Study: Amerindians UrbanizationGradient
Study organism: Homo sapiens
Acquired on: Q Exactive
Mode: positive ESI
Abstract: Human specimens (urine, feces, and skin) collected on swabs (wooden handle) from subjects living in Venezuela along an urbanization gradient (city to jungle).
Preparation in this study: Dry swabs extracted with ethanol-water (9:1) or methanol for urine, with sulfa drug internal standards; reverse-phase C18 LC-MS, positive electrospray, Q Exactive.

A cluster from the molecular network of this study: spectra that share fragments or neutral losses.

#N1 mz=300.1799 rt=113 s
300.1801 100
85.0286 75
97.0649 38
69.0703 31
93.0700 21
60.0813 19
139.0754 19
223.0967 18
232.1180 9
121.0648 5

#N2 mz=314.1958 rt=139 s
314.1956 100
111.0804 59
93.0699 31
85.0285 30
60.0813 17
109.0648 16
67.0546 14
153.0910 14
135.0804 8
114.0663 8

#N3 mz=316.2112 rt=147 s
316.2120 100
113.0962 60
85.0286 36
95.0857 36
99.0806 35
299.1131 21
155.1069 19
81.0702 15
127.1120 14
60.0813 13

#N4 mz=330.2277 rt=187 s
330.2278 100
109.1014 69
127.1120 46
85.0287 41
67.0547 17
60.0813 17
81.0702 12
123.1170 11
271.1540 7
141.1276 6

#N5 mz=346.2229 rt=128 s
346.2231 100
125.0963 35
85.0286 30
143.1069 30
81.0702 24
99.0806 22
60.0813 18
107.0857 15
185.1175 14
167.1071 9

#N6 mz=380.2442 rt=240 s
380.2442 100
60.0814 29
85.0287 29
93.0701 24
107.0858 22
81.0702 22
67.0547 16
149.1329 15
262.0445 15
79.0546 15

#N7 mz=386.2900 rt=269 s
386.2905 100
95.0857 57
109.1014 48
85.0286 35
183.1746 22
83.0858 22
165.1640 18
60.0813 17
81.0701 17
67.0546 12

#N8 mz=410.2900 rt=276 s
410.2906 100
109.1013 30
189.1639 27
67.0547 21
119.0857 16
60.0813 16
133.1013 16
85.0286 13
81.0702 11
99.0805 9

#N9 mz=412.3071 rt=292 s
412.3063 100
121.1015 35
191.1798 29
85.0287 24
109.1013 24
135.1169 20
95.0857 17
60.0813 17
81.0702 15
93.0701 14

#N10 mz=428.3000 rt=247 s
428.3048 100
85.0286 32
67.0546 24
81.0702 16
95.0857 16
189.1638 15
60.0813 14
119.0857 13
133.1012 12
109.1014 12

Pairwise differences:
N2 to N5: +32.0271, +CH4O
N2 to N4: +16.0319, +CH4
N1 to N2: +14.0159, +CH2
N2 to N3: +2.0154, +H2
N4 to N7: +56.0623, +C4H8
N7 to N9: +26.0171, +C2H2
N8 to N9: +2.0171, +H2
N6 to N9: +32.0630, +C2H8
N8 to N10: +18.0100, +H2O

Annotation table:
N5: Main product ions: 125.0963 C8H13O+, 85.0286 C4H5O2+. Level 3: CAR 10:1;O2 | C17H31NO6 | [M+H]+. The places of the oxygens and of any double bond are not determined.
N2: Assigned ions: 111.0804 C7H11O+, 93.0699 C7H9+, 85.0285 C4H5O2+, 60.0813 C3H10N+. Lipid: CAR 9:2;O (C16H27NO5, [M+H]+). The places of the oxygens and of any double bond are not determined.
N4: acylcarnitine; CAR 10:1;O; C17H31NO5; [M+H]+.
N1: Fragments: 97.0649 C6H9O+, 85.0286 C4H5O2+, 69.0703 C5H9+. [M+H]+ of CAR 8:2;O, C15H25NO5 (rule-based lipid annotation). The places of the oxygens and of any double bond are not determined.
N3: Peaks explained: 155.1069 C9H15O2+, 113.0962 C7H13O+, 99.0806 C6H11O+, 95.0857 C7H11+, 85.0286 C4H5O2+, 81.0702 C6H9+. Lipid: CAR 9:1;O (C16H29NO5, [M+H]+). The places of the oxygens and of any double bond are not determined.
N7: Main product ions: 183.1746 C12H23O+, 109.1014 C8H13+, 95.0857 C7H11+, 85.0286 C4H5O2+. Level 3: CAR 14:1;O | C21H39NO5 | [M+H]+. The places of the oxygens and of any double bond are not determined.
N9: Level 3: CAR 16:2;O | C23H41NO5 | [M+H]+. The places of the oxygens and of any double bond are not determined.
N8: Fragments are those of a acylcarnitine. Mass fits CAR 16:3;O, C23H39NO5, as [M+H]+.
N6: acylcarnitine; CAR 14:4;O; C21H33NO5; [M+H]+.
N10: [M+H]+ of CAR 16:2;O2, C23H41NO6 (rule-based lipid annotation).
